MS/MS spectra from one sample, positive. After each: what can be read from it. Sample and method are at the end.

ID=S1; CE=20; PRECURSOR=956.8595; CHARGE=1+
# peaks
1. 599.501|999 C39H67O4+
2. 661.610|698 C43H81O4+
3. 956.852|594
4. 657.582|590 C43H77O4+
5. 600.503|454
6. 658.589|330 C43H78O4+•
7. 662.616|301
8. 659.591|280
9. 261.219|177
10. 939.825|143
11. 660.597|133
12. 940.839|100 C60H110NO6+ (CH4 lost)
13. 601.494|63
14. 109.104|60
15. 663.620|57
16. 262.226|49
17. 317.249|49 C21H33O2+
18. 601.520|46 C39H69O4+
19. 339.293|43
20. 261.234|43
21. 243.210|41 C18H27+
22. 135.118|41
-> triacylglycerol; TG 58:4; C61H110O6; [M+NH4]+. Retention 601 s.

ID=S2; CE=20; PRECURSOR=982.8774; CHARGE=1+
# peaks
1. 599.504|999 C39H67O4+
2. 982.878|796 precursor
3. 687.627|693 C45H83O4+
4. 683.608|652
5. 600.505|526
6. 688.630|499
7. 684.600|455
8. 683.582|451 C44H77NO4+•
9. 685.603|352 C44H79NO4+•
10. 966.849|203 C62H112NO6+ (CH4 lost)
11. 350.342|199 C23H44NO+
12. 965.858|190 C63H113O6+ (NH3 lost)
13. 261.219|148
14. 243.212|145 C18H27+
15. 349.348|111 C24H45O+
16. 686.636|87
17. 601.505|82
18. 261.236|72
19. 687.869|71
20. 948.851|67
21. 213.956|66
22. 123.101|56
-> Ion formula C63H116NO6+; adduct and structure open. Confidence 0.97. Retention 601 s.

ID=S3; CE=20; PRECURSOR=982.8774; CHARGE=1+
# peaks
1. 599.505|999 C39H67O4+
2. 982.870|912 precursor
3. 683.596|622 C45H79O4+
4. 687.625|578 C45H83O4+
5. 684.601|360 C45H80O4+•
6. 688.627|317 C44H82NO4+
7. 966.872|230
8. 600.506|223
9. 685.617|207 C45H81O4+
10. 261.224|195
11. 687.649|182 C42H87O6+
12. 965.861|136
13. 689.640|124
14. 601.508|92
15. 349.343|88
16. 265.255|86
17. 243.219|52
18. 168.147|43
19. 317.253|43
20. 262.229|42
-> The ion is best explained as C63H116NO6+. Retention 602 s.

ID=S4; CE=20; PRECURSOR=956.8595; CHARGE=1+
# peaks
1. 599.502|999 C39H67O4+
2. 661.612|769 C43H81O4+
3. 657.583|751 C43H77O4+
4. 956.860|719 precursor
5. 600.505|469
6. 662.616|392
7. 658.583|357
8. 659.589|280
9. 261.224|220
10. 940.837|135 C60H110NO6+ (CH4 lost)
11. 939.844|114
12. 662.588|114 C42H78O5+•
13. 601.506|97
14. 660.584|83
15. 660.610|79 C39H82NO6+
16. 663.625|58 C43H83O4+
17. 939.801|54
18. 121.104|47
19. 109.102|46 C8H13+
20. 397.361|44
21. 317.242|43
22. 263.239|41
-> Level 3: TG 58:4 | C61H110O6 | [M+NH4]+. Retention 601 s.

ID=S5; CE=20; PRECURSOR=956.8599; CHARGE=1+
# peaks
1. 599.503|999 C39H67O4+
2. 661.613|831 C43H81O4+
3. 657.579|755 C43H77O4+
4. 956.856|578 precursor
5. 600.507|470
6. 662.616|353
7. 658.580|225
8. 261.222|217 C18H29O+
9. 939.829|166
10. 659.581|150 C42H77NO4+•
11. 659.608|130
12. 658.605|106
13. 262.207|90
14. 135.119|77
15. 940.853|69
16. 262.226|68
17. 317.247|67 C21H33O2+
18. 940.813|62
19. 397.372|56
20. 265.251|55 C18H33O+
21. 660.605|53
22. 584.555|52
-> Precursor ion composition C61H114NO6+; no structure assigned. Retention 603 s.

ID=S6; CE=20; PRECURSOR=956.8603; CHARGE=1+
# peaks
1. 599.503|999 C39H67O4+
2. 661.612|823 C43H81O4+
3. 657.578|660 C43H77O4+
4. 956.854|656 precursor
5. 600.508|504 C39H68O4+•
6. 658.582|401
7. 662.616|363
8. 261.224|241
9. 659.590|213
10. 660.593|119 C42H78NO4+
11. 663.623|99
12. 173.122|88
13. 659.614|84
14. 939.820|81
15. 940.836|79 C60H110NO6+ (CH4 lost)
16. 601.508|67
17. 317.250|49
18. 939.855|47
19. 135.120|44
20. 262.231|43
21. 921.818|43
22. 674.980|43
-> Lipid: TG 58:4 (C61H110O6, [M+NH4]+). Retention 602 s.

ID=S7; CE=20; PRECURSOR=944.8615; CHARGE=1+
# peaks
1. 647.596|999 C42H79O4+
2. 645.579|842 C42H77O4+
3. 601.517|789 C39H69O4+
4. 944.854|729 precursor
5. 602.523|210
6. 646.577|167 C41H76NO4+
7. 648.607|158
8. 646.604|155
9. 648.577|140
10. 927.829|126
11. 575.501|94 C37H67O4+
12. 265.254|84 C18H33O+
13. 649.606|64
14. 602.492|59
15. 648.544|57
16. 648.628|56 C42H82NO3+
17. 671.618|49 C41H83O6+
18. 928.873|41
-> Level 3: TG 57:3 | C60H110O6 | [M+NH4]+. Retention 604 s.

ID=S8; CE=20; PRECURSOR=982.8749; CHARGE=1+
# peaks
1. 599.503|999 C39H67O4+
2. 683.595|696 C45H79O4+
3. 687.640|671
4. 982.877|633 precursor
5. 687.616|405 C44H81NO4+•
6. 600.511|399 C39H68O4+•
7. 684.591|350 C44H78NO4+
8. 688.635|328 C45H84O4+•
9. 685.607|281
10. 965.857|241 C63H113O6+ (NH3 lost)
11. 966.840|171
12. 261.223|165
13. 600.487|161
14. 683.560|123 C44H75O5+
15. 684.626|113
16. 686.615|86
17. 947.835|69
18. 149.133|64 C11H17+
19. 262.225|60
20. 339.275|59
21. 349.345|55 C24H45O+
22. 689.629|50
-> Ion formula C63H116NO6+; adduct and structure open. Confidence 0.99. Retention 601 s.

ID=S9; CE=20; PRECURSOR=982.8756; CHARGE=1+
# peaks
1. 599.511|999
2. 982.872|687 precursor
3. 687.622|542
4. 600.509|506 C39H68O4+•
5. 683.596|485 C45H79O4+
6. 685.608|237
7. 684.589|199 C44H78NO4+
8. 688.646|142 C41H86NO6+
9. 965.888|132
10. 261.231|122
11. 145.107|109
12. 109.098|106
13. 688.616|105
14. 261.216|103
15. 350.351|101
16. 135.118|99
17. 163.140|94
18. 966.856|89
19. 965.839|84
20. 686.609|69
21. 456.282|69
22. 599.771|65
-> Formula only (level 4): ion C63H116NO6+; adduct uncertain. Retention 604 s.

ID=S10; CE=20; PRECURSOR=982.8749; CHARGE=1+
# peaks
1. 687.632|999 C45H83O4+
2. 683.590|875
3. 599.506|842 C39H67O4+
4. 982.874|594 precursor
5. 600.508|418
6. 684.604|319 C45H80O4+•
7. 965.861|249
8. 688.619|200
9. 261.221|156 C18H29O+
10. 687.590|132 C44H79O5+
11. 688.653|129 C49H84O+•
12. 147.131|125
13. 121.102|104 C9H13+
14. 967.857|86
15. 967.894|85
16. 966.849|82 C62H112NO6+ (CH4 lost)
17. 686.625|77
18. 601.523|66 C39H69O4+
19. 685.597|65
20. 689.610|65 C44H81O5+
21. 349.349|61
22. 263.247|56
-> Ion formula probably C63H116NO6+. Retention 603 s.

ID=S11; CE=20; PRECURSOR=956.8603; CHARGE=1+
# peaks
1. 599.503|999 C39H67O4+
2. 661.613|819 C43H81O4+
3. 657.580|809 C43H77O4+
4. 600.508|571
5. 956.854|539 precursor
6. 658.583|416
7. 662.617|366
8. 659.596|230 C43H79O4+
9. 261.225|195
10. 939.828|155
11. 940.831|97 C60H110NO6+ (CH4 lost)
12. 660.586|94
13. 663.615|77
14. 601.508|76
15. 660.623|67
16. 317.251|64
17. 941.838|49
18. 135.125|46
19. 339.303|45 C25H39+
20. 262.223|42
-> triacylglycerol; TG 58:4; C61H110O6; [M+NH4]+. Retention 602 s.

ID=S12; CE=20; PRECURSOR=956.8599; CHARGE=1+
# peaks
1. 599.501|999 C39H67O4+
2. 657.581|946 C43H77O4+
3. 956.857|611 precursor
4. 661.600|596 C42H79NO4+•
5. 600.506|450
6. 658.589|425 C43H78O4+•
7. 661.627|387
8. 662.613|330
9. 659.593|274
10. 261.226|237
11. 601.514|141
12. 940.848|139 C61H112O6+•
13. 660.604|126 C43H80O4+•
14. 939.826|110
15. 939.863|69
16. 525.496|67
17. 261.208|61 C14H29O4+
18. 262.226|58
19. 243.213|49
20. 121.105|46
21. 663.605|44
22. 109.105|43
-> The ion is best explained as C61H114NO6+. Retention 604 s.

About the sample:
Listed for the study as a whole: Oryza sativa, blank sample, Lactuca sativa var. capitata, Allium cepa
Acquired on: Waters Xevo G2 Q-Tof
Sample: cultivar: Kizakino natane; tissue: seed; organism: Brassica napus
Data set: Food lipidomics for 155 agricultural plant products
